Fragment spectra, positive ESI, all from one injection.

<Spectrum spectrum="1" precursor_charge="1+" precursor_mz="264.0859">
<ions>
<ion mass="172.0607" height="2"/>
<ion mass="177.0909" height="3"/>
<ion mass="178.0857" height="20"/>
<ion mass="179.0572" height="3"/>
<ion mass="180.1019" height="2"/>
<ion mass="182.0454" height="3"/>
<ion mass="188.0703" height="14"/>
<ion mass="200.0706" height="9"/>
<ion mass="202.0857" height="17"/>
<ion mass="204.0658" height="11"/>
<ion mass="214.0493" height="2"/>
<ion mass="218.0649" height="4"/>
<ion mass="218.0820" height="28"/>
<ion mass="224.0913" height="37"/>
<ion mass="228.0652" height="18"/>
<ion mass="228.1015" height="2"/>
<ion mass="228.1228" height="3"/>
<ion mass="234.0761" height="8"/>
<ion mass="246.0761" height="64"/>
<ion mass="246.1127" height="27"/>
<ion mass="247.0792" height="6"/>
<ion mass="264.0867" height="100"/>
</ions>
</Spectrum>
Ion formula probably C13H14NO5+. May be an in-source fragment. tR 1.8 min.
Peak formulas, by exact mass: 177.0909 C11H13O2+ | 178.0857 C10H12NO2+ | 182.0454 C8H8NO4+ | 188.0703 C11H10NO2+ | 200.0706 C12H10NO2+ | 202.0857 C12H12NO2+ | 204.0658 C11H10NO3+ | 218.0820 C12H12NO3+ | 228.0652 C13H10NO3+ | 234.0761 C12H12NO4+ | 246.0761 C13H12NO4+ | 264.0867 precursor

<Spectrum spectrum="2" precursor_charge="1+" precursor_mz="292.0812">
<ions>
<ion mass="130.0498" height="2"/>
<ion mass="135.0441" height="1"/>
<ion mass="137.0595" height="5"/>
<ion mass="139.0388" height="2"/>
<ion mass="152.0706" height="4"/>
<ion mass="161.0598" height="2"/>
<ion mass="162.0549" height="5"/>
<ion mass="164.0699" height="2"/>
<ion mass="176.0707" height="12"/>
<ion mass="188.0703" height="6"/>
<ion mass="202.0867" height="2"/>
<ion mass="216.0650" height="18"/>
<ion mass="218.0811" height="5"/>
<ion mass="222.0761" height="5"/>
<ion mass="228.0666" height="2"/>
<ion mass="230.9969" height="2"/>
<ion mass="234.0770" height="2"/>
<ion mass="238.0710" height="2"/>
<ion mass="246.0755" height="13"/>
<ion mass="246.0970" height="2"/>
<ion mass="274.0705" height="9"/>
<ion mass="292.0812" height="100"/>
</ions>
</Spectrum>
Ion formula C14H14NO6+; adduct and structure open. tR 1.8 min.
Peak formulas, by exact mass: 130.0498 C5H8NO3+ | 135.0441 C8H7O2+ | 137.0595 C8H9O2+ | 139.0388 C7H7O3+ | 152.0706 C8H10NO2+ | 161.0598 C10H9O2+ | 162.0549 C9H8NO2+ | 164.0699 C9H10NO2+ | 176.0707 C10H10NO2+ | 188.0703 C11H10NO2+ | 202.0867 C12H12NO2+ | 216.0650 C12H10NO3+ | 218.0811 C12H12NO3+ | 222.0761 C11H12NO4+ | 238.0710 C11H12NO5+ | 246.0755 C13H12NO4+ | 274.0705 C14H12NO5+ | 292.0812 precursor

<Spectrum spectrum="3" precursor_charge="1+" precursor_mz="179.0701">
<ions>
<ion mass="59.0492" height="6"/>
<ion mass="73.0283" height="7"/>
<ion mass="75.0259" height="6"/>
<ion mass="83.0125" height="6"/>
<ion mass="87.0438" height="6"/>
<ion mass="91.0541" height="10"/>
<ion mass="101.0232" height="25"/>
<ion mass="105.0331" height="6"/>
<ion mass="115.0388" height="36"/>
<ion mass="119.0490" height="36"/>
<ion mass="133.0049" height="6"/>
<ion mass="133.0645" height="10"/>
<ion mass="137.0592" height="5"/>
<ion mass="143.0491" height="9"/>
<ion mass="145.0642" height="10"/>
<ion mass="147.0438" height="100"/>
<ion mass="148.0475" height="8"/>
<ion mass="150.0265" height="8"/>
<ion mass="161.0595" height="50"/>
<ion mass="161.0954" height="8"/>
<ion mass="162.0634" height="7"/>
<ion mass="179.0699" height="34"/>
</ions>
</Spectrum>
Ion formula C10H11O3+; adduct and structure open. tR 1.8 min.
Peak formulas, by exact mass: 59.0492 C3H7O+ | 73.0283 C3H5O2+ | 83.0125 C4H3O2+ | 87.0438 C4H7O2+ | 91.0541 C7H7+ | 101.0232 C4H5O3+ | 105.0331 C7H5O+ | 115.0388 C5H7O3+ | 119.0490 C8H7O+ | 133.0645 C9H9O+ | 137.0592 C8H9O2+ | 143.0491 C10H7O+ | 147.0438 C9H7O2+ | 161.0595 C10H9O2+ | 179.0699 precursor

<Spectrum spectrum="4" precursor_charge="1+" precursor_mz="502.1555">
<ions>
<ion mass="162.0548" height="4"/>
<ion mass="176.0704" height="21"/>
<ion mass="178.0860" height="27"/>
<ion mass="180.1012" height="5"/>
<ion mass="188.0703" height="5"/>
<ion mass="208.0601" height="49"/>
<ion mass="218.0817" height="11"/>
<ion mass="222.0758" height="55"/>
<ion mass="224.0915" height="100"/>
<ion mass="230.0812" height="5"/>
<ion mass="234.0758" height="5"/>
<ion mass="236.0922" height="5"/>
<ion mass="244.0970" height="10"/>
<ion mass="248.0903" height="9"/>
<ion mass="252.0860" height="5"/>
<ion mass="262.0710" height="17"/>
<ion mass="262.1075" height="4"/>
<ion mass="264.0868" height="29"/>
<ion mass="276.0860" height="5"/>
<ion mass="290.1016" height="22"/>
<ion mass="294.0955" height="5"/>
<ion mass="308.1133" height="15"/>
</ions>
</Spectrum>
Ion formula probably C21H28NO13+. tR 1.8 min.
Peak formulas, by exact mass: 162.0548 C9H8NO2+ | 176.0704 C10H10NO2+ | 178.0860 C10H12NO2+ | 180.1012 C10H14NO2+ | 188.0703 C11H10NO2+ | 208.0601 C10H10NO4+ | 218.0817 C12H12NO3+ | 222.0758 C11H12NO4+ | 224.0915 C11H14NO4+ | 230.0812 C13H12NO3+ | 234.0758 C12H12NO4+ | 236.0922 C12H14NO4+ | 244.0970 C14H14NO3+ | 248.0903 C13H14NO4+ | 252.0860 C12H14NO5+ | 262.0710 C13H12NO5+ | 262.1075 C14H16NO4+ | 264.0868 C13H14NO5+ | 276.0860 C14H14NO5+ | 290.1016 C15H16NO5+ | 308.1133 C15H18NO6+

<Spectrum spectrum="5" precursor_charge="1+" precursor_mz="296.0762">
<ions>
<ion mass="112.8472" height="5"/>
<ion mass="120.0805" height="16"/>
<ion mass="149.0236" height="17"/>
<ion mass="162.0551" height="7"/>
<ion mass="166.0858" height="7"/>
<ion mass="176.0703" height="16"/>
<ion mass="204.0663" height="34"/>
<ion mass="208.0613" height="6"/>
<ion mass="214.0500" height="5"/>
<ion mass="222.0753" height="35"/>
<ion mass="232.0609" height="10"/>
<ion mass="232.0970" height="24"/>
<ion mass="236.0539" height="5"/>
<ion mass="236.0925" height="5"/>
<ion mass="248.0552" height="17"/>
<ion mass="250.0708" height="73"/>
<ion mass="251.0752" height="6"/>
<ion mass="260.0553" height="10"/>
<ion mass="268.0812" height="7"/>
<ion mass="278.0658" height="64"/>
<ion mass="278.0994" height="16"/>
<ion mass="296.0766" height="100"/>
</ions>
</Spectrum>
Ion formula C13H14NO7+; adduct and structure open. tR 1.8 min.
Peak formulas, by exact mass: 120.0805 C8H10N+ | 149.0236 C8H5O3+ | 162.0551 C9H8NO2+ | 166.0858 C9H12NO2+ | 176.0703 C10H10NO2+ | 204.0663 C11H10NO3+ | 214.0500 C12H8NO3+ | 222.0753 C11H12NO4+ | 232.0609 C12H10NO4+ | 248.0552 C12H10NO5+ | 250.0708 C12H12NO5+ | 260.0553 C13H10NO5+ | 268.0812 C12H14NO6+ | 278.0658 C13H12NO6+ | 296.0766 precursor

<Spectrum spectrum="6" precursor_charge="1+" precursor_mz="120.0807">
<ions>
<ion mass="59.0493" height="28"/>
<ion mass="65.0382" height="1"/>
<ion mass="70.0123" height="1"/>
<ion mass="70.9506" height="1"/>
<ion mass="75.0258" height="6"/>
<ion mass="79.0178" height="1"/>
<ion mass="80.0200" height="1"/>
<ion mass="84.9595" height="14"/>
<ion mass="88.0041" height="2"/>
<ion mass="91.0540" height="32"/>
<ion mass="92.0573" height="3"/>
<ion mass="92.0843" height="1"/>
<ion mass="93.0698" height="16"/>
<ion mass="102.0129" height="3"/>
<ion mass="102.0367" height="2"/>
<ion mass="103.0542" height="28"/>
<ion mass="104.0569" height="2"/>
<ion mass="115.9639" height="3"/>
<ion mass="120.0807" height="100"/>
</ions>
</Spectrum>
Ion formula C8H10N+; adduct and structure open. tR 1.8 min.
Peak formulas, by exact mass: 65.0382 C5H5+ | 91.0540 C7H7+ | 93.0698 C7H9+ | 103.0542 C8H7+ | 120.0807 precursor

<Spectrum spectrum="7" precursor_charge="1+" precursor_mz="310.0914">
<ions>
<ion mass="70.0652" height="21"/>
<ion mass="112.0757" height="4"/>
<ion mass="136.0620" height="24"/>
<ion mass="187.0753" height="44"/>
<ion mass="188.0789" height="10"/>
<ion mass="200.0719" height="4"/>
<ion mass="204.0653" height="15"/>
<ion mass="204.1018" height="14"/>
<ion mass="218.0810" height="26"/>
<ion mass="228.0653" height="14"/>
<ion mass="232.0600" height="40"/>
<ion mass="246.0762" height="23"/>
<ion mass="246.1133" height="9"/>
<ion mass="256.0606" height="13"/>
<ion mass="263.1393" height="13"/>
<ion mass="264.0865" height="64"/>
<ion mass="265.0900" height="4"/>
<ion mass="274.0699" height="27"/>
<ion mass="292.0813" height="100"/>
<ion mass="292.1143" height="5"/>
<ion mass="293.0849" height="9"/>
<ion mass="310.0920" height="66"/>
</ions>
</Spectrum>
Ion formula C14H16NO7+; adduct and structure open. tR 1.8 min.
Peak formulas, by exact mass: 70.0652 C4H8N+ | 112.0757 C6H10NO+ | 187.0753 C12H11O2+ | 204.0653 C11H10NO3+ | 204.1018 C12H14NO2+ | 218.0810 C12H12NO3+ | 228.0653 C13H10NO3+ | 232.0600 C12H10NO4+ | 246.0762 C13H12NO4+ | 256.0606 C14H10NO4+ | 264.0865 C13H14NO5+ | 274.0699 C14H12NO5+ | 292.0813 C14H14NO6+ | 310.0920 precursor

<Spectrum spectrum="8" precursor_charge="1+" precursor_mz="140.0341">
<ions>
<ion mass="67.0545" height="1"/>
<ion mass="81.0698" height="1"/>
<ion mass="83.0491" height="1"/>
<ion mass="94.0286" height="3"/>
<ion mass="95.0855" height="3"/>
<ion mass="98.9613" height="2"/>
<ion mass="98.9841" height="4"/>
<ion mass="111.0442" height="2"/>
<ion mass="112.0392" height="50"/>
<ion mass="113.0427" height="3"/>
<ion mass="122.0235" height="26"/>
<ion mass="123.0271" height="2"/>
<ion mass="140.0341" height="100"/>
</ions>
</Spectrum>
C6H6NO3+; most likely C6H5NO3 as [M+H]+. No structure assigned. tR 1.8 min.
Candidates for C6H5NO3 [M+H]+, with the chance of each: 0.16 5-Hydroxypicolinic acid, O=C(O)c1ccc(O)cn1 | 0.03 2-oxo-3H-pyridine-6-carboxylic acid, O=C1CC=CC(C(=O)O)=N1 | 0.81 other
Peak formulas, by exact mass: 94.0286 C5H4NO+ | 112.0392 C5H6NO2+ | 122.0235 C6H4NO2+ | 140.0341 precursor

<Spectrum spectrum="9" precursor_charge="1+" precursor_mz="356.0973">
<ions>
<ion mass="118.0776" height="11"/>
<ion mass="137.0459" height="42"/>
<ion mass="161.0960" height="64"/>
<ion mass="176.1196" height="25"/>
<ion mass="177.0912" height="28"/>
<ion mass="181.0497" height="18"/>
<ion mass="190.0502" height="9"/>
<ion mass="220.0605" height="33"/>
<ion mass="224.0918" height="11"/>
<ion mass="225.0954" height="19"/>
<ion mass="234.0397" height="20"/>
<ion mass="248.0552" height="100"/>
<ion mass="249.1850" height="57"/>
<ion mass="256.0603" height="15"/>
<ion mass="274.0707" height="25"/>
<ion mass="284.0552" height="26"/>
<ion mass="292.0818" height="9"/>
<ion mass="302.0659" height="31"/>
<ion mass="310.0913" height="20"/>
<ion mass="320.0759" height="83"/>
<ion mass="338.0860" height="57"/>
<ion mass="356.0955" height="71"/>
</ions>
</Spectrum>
C15H18NO9+; most likely C15H17NO9 as [M+H]+. No structure assigned. tR 1.8 min.
Peak formulas, by exact mass: 118.0776 C9H10+• | 161.0960 C11H13O+ | 176.1196 C12H16O+• | 177.0912 C11H13O2+ | 181.0497 C9H9O4+ | 190.0502 C10H8NO3+ | 220.0605 C11H10NO4+ | 224.0918 C11H14NO4+ | 234.0397 C11H8NO5+ | 248.0552 C12H10NO5+ | 256.0603 C14H10NO4+ | 274.0707 C14H12NO5+ | 284.0552 C15H10NO5+ | 292.0818 C14H14NO6+ | 302.0659 C15H12NO6+ | 310.0913 C14H16NO7+ | 320.0759 C15H14NO7+ | 338.0860 C15H16NO8+ | 356.0955 precursor

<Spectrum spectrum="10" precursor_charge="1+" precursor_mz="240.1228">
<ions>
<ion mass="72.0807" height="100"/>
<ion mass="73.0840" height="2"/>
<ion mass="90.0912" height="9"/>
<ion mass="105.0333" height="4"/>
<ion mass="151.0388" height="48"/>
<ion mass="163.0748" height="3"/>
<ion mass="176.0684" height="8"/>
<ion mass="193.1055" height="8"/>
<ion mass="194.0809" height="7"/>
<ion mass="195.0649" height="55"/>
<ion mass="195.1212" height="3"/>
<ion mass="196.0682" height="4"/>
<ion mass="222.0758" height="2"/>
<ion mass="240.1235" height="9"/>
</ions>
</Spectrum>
C12H18NO4+; most likely C12H17NO4 as [M+H]+. No structure assigned. Class: Benzene and substituted derivatives. tR 1.9 min.
Candidates for C12H17NO4 [M+H]+, with the chance of each: 0.20 COc1cc(C(=O)OC(C)N(C)C)ccc1O (in silico) | 0.05 2-(dimethylamino)ethyl 2-hydroxy-3-methoxybenzoate, COc1cccc(C(=O)OCCN(C)C)c1O | 0.75 other
Peak formulas, by exact mass: 72.0807 C4H10N+ | 90.0912 C4H12NO+ | 151.0388 C8H7O3+ | 194.0809 C10H12NO3+ | 195.0649 C10H11O4+ | 240.1235 precursor

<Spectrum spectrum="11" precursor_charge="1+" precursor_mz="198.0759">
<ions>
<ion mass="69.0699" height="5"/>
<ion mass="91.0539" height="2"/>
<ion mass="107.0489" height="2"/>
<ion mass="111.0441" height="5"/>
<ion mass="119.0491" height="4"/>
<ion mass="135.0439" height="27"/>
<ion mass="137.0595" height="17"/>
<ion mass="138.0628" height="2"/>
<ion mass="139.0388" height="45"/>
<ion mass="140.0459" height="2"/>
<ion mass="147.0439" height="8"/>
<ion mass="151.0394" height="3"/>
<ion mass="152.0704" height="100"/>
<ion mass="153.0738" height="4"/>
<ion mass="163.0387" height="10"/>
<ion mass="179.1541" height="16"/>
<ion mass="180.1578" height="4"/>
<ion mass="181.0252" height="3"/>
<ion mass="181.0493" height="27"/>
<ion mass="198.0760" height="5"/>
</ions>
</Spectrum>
C9H12NO4+; most likely C9H11NO4 as [M+H]+. No structure assigned. Class: Carboxylic acids and derivatives. tR 1.9 min.
Candidates for C9H11NO4 [M+H]+, with the chance of each: 0.44 dopa, NC(Cc1ccc(O)c(O)c1)C(=O)O | 0.56 other
Peak formulas, by exact mass: 69.0699 C5H9+ | 111.0441 C6H7O2+ | 119.0491 C8H7O+ | 135.0439 C8H7O2+ | 137.0595 C8H9O2+ | 139.0388 C7H7O3+ | 152.0704 C8H10NO2+ | 163.0387 C9H7O3+ | 181.0493 C9H9O4+ | 198.0760 precursor

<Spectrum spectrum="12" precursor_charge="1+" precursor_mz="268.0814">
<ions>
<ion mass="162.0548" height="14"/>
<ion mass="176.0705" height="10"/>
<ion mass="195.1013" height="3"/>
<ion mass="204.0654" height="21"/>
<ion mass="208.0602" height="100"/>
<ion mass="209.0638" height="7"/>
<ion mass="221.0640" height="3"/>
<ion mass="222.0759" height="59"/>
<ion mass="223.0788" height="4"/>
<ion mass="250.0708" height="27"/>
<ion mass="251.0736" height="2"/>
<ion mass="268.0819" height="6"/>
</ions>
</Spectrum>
C12H14NO6+; most likely C12H13NO6 as [M+H]+. No structure assigned. tR 1.9 min.
Candidates for C12H13NO6 [M+H]+, with the chance of each: 0.18 O=C(O)CCc1cc(O)c2n(c1=O)C(C(=O)O)CC2 | 0.03 O=C(O)CC1NC(C(=O)O)Cc2cc(O)c(O)cc21 (in silico) | 0.79 other
Peak formulas, by exact mass: 162.0548 C9H8NO2+ | 176.0705 C10H10NO2+ | 204.0654 C11H10NO3+ | 208.0602 C10H10NO4+ | 222.0759 C11H12NO4+ | 250.0708 C12H12NO5+ | 268.0819 precursor

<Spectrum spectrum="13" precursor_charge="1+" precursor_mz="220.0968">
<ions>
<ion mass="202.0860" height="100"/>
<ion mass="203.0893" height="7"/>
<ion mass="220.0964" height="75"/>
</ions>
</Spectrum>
Ion formula C12H14NO3+; adduct and structure open. tR 1.9 min.
Peak formulas, by exact mass: 202.0860 C12H12NO2+ | 220.0964 precursor

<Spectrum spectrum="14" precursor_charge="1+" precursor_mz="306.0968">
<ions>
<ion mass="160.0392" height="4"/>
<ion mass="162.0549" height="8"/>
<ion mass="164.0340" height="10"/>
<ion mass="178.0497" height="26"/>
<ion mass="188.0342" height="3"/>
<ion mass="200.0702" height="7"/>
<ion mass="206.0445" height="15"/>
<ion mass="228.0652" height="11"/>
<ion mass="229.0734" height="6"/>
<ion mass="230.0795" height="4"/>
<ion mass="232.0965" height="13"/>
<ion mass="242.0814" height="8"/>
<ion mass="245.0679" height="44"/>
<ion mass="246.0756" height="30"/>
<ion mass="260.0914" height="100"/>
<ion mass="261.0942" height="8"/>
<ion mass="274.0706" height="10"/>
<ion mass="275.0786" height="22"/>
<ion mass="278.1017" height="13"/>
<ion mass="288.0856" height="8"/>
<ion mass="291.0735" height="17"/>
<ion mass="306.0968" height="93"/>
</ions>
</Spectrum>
Ion formula C15H16NO6+; adduct and structure open. tR 1.9 min.
Peak formulas, by exact mass: 160.0392 C9H6NO2+ | 162.0549 C9H8NO2+ | 164.0340 C8H6NO3+ | 178.0497 C9H8NO3+ | 200.0702 C12H10NO2+ | 206.0445 C10H8NO4+ | 228.0652 C13H10NO3+ | 232.0965 C13H14NO3+ | 242.0814 C14H12NO3+ | 245.0679 C13H11NO4+• | 246.0756 C13H12NO4+ | 260.0914 C14H14NO4+ | 274.0706 C14H12NO5+ | 275.0786 C14H13NO5+• | 278.1017 C14H16NO5+ | 288.0856 C15H14NO5+ | 291.0735 C14H13NO6+• | 306.0968 precursor

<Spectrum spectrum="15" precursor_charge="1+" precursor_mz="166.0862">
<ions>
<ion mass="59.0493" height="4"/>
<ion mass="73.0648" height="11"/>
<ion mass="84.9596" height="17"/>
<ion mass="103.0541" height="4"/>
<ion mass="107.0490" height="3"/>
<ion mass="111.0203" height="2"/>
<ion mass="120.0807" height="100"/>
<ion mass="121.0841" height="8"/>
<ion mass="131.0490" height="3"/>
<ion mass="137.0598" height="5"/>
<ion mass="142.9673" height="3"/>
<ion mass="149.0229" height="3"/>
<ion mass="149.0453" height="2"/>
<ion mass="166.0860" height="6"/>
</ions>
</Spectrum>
Ion formula C9H12NO2+; adduct and structure open. tR 1.9 min.
Peak formulas, by exact mass: 59.0493 C3H7O+ | 73.0648 C4H9O+ | 120.0807 C8H10N+ | 137.0598 C8H9O2+ | 166.0860 precursor

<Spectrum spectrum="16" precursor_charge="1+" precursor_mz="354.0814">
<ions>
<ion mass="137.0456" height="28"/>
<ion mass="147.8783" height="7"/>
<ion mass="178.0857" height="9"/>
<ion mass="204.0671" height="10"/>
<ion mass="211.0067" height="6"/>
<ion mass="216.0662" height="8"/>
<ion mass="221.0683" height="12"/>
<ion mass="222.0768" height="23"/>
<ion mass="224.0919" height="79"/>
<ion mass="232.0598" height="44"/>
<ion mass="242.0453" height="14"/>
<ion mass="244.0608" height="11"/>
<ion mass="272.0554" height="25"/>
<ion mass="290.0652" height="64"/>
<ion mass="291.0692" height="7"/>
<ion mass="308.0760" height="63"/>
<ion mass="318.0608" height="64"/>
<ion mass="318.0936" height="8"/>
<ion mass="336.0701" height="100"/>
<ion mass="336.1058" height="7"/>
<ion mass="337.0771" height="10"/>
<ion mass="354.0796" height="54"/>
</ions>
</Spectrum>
C15H16NO9+; most likely C15H15NO9 as [M+H]+. No structure assigned. tR 1.9 min.
Peak formulas, by exact mass: 178.0857 C10H12NO2+ | 216.0662 C12H10NO3+ | 221.0683 C11H11NO4+• | 222.0768 C11H12NO4+ | 224.0919 C11H14NO4+ | 232.0598 C12H10NO4+ | 242.0453 C13H8NO4+ | 244.0608 C13H10NO4+ | 272.0554 C14H10NO5+ | 290.0652 C14H12NO6+ | 308.0760 C14H14NO7+ | 318.0608 C15H12NO7+ | 336.0701 C15H14NO8+ | 354.0796 precursor

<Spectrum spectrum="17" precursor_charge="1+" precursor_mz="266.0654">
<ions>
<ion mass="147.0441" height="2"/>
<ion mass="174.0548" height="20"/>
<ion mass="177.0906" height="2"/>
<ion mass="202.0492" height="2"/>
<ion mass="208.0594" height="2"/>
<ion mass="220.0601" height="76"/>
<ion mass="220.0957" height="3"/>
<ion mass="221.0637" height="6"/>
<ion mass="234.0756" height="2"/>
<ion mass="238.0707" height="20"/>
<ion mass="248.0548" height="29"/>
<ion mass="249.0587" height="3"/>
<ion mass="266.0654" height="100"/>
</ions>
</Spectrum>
C12H12NO6+; most likely C12H11NO6 as [M+H]+. No structure assigned. tR 2.0 min.
Peak formulas, by exact mass: 174.0548 C10H8NO2+ | 220.0601 C11H10NO4+ | 238.0707 C11H12NO5+ | 248.0548 C12H10NO5+ | 266.0654 precursor

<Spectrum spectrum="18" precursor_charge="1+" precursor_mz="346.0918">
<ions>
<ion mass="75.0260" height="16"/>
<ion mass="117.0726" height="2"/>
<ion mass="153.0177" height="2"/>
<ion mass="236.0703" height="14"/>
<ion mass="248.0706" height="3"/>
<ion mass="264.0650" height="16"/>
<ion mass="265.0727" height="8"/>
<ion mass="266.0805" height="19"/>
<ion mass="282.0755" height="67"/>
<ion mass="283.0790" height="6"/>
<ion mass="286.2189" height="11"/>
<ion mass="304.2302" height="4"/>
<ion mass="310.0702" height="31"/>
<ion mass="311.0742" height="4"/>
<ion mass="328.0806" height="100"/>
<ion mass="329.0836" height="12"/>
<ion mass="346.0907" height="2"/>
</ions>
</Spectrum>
C17H16NO7+; most likely C17H15NO7 as [M+H]+. No structure assigned. tR 2.0 min.
Peak formulas, by exact mass: 236.0703 C15H10NO2+ | 264.0650 C16H10NO3+ | 266.0805 C16H12NO3+ | 282.0755 C16H12NO4+ | 310.0702 C17H12NO5+ | 328.0806 C17H14NO6+ | 346.0907 precursor

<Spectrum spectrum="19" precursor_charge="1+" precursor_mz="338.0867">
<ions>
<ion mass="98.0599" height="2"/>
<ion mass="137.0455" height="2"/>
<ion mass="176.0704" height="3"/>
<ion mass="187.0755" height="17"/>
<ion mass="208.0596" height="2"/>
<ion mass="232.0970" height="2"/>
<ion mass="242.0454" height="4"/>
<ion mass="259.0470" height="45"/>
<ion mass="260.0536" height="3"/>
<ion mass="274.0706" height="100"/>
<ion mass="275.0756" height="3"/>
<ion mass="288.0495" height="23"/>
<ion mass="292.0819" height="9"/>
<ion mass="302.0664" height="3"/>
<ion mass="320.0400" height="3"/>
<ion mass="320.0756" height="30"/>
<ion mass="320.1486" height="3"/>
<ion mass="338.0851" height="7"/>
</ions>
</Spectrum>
C15H16NO8+; most likely C15H15NO8 as [M+H]+. No structure assigned. tR 2.0 min.
Peak formulas, by exact mass: 187.0755 C12H11O2+ | 259.0470 C13H9NO5+• | 274.0706 C14H12NO5+ | 288.0495 C14H10NO6+ | 292.0819 C14H14NO6+ | 320.0756 C15H14NO7+ | 338.0851 precursor

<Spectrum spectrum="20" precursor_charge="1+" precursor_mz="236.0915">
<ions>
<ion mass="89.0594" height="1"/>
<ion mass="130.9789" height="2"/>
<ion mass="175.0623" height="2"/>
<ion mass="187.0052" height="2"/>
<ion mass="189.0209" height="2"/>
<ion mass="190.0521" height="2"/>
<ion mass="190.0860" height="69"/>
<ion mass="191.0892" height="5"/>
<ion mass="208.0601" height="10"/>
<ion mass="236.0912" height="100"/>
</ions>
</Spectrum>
C12H14NO4+; most likely C12H13NO4 as [M+H]+. No structure assigned. Class: Carboxylic acids and derivatives. tR 2.0 min.
Candidates for C12H13NO4 [M+H]+, with the chance of each: 0.30 2-(2-oxopropanoylamino)-3-phenylpropanoic acid, CC(=O)C(=O)NC(Cc1ccccc1)C(=O)O | 0.09 2-[[(2S)-oxirane-2-carbonyl]amino]-3-phenylpropanoic acid, O=C(O)C(Cc1ccccc1)NC(=O)C1CO1 | 0.61 other
Peak formulas, by exact mass: 190.0860 C11H12NO2+ | 208.0601 C10H10NO4+ | 236.0912 precursor

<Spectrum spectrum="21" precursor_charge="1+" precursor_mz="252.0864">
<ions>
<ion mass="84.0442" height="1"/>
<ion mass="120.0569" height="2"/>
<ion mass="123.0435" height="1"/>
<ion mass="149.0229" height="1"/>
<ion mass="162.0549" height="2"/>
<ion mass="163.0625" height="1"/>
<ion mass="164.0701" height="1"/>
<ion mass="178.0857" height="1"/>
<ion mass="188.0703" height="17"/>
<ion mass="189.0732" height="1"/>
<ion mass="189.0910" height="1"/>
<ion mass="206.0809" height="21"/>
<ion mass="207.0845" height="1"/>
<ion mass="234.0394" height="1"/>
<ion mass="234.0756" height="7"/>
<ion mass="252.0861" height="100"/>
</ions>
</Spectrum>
C12H14NO5+; most likely C12H13NO5 as [M+H]+. No structure assigned. tR 2.0 min.
Peak formulas, by exact mass: 120.0569 C8H8O+• | 123.0435 C7H7O2+ | 149.0229 C8H5O3+ | 162.0549 C9H8NO2+ | 164.0701 C9H10NO2+ | 178.0857 C10H12NO2+ | 188.0703 C11H10NO2+ | 206.0809 C11H12NO3+ | 234.0756 C12H12NO4+ | 252.0861 precursor

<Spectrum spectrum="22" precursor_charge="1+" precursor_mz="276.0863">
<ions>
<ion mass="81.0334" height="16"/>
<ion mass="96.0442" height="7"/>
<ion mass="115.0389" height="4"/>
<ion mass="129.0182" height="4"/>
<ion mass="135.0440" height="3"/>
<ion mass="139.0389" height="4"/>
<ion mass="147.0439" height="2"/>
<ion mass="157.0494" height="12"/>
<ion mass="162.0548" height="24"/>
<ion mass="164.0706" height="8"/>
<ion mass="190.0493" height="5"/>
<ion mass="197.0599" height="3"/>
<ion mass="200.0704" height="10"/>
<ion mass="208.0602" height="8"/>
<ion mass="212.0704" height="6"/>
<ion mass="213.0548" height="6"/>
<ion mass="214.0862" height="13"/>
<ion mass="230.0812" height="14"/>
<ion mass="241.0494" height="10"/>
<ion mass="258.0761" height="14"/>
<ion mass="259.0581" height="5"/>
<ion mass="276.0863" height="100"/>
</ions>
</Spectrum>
C14H14NO5+; most likely C14H13NO5 as [M+H]+. No structure assigned. Class: Tetrahydroisoquinolines. tR 2.0 min.
Peak formulas, by exact mass: 81.0334 C5H5O+ | 96.0442 C5H6NO+ | 115.0389 C5H7O3+ | 129.0182 C5H5O4+ | 135.0440 C8H7O2+ | 139.0389 C7H7O3+ | 147.0439 C9H7O2+ | 157.0494 C7H9O4+ | 162.0548 C9H8NO2+ | 164.0706 C9H10NO2+ | 190.0493 C10H8NO3+ | 197.0599 C13H9O2+ | 200.0704 C12H10NO2+ | 208.0602 C10H10NO4+ | 212.0704 C13H10NO2+ | 213.0548 C13H9O3+ | 214.0862 C13H12NO2+ | 230.0812 C13H12NO3+ | 241.0494 C14H9O4+ | 258.0761 C14H12NO4+ | 276.0863 precursor

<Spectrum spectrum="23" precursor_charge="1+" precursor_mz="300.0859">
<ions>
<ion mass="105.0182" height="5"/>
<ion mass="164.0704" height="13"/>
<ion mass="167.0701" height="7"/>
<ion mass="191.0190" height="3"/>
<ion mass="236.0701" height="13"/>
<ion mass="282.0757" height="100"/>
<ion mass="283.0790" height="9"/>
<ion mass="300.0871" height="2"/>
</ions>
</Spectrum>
C16H14NO5+; most likely C16H13NO5 as [M+H]+. No structure assigned. tR 2.1 min.
Peak formulas, by exact mass: 105.0182 C3H5O4+ | 164.0704 C9H10NO2+ | 236.0701 C15H10NO2+ | 282.0757 C16H12NO4+ | 300.0871 precursor

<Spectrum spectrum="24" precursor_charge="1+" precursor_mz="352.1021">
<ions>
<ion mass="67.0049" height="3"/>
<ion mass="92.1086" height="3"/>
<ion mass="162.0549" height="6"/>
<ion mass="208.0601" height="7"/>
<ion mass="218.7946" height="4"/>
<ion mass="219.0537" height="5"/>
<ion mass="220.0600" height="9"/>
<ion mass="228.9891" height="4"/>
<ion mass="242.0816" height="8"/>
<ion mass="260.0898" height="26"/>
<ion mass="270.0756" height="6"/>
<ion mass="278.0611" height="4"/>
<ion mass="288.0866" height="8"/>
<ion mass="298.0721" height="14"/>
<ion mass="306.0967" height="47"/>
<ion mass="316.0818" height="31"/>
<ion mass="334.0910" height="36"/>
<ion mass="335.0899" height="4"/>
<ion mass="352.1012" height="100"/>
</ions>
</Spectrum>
C16H18NO8+; most likely C16H17NO8 as [M+H]+. No structure assigned. tR 2.1 min.
Peak formulas, by exact mass: 162.0549 C9H8NO2+ | 208.0601 C10H10NO4+ | 220.0600 C11H10NO4+ | 242.0816 C14H12NO3+ | 270.0756 C15H12NO4+ | 288.0866 C15H14NO5+ | 298.0721 C16H12NO5+ | 306.0967 C15H16NO6+ | 316.0818 C16H14NO6+ | 334.0910 C16H16NO7+ | 352.1012 precursor

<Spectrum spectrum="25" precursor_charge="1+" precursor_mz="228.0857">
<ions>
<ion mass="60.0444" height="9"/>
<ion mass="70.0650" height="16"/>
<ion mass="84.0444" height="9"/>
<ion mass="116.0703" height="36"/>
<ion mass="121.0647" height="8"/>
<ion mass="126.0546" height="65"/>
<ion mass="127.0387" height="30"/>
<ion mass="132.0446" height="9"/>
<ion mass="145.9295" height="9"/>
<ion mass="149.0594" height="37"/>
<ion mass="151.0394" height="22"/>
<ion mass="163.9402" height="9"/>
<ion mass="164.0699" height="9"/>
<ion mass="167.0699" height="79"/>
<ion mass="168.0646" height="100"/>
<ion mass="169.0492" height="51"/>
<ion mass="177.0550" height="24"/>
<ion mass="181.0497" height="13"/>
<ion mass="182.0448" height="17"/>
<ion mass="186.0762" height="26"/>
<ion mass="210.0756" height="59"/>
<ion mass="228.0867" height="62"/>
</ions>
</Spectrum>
Ion formula C10H14NO5+; adduct and structure open. tR 2.1 min.
Peak formulas, by exact mass: 60.0444 C2H6NO+ | 70.0650 C4H8N+ | 84.0444 C4H6NO+ | 116.0703 C5H10NO2+ | 121.0647 C8H9O+ | 126.0546 C6H8NO2+ | 127.0387 C6H7O3+ | 132.0446 C8H6NO+ | 149.0594 C9H9O2+ | 151.0394 C8H7O3+ | 164.0699 C9H10NO2+ | 167.0699 C9H11O3+ | 168.0646 C8H10NO3+ | 169.0492 C8H9O4+ | 181.0497 C9H9O4+ | 182.0448 C8H8NO4+ | 186.0762 C8H12NO4+ | 210.0756 C10H12NO4+ | 228.0867 precursor

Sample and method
The study covers: Aspergillaceae sp., Meruliaceae sp.
MS platform: Q Exactive Plus
Preparation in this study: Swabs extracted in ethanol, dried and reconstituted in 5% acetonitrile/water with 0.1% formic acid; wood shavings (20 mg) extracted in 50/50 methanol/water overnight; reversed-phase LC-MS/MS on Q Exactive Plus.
Extract: 50/50 methanol/water
Material: unwetted wood shavings
Title: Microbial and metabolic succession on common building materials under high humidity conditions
Keywords: metabolomics, built environment, wood
Repository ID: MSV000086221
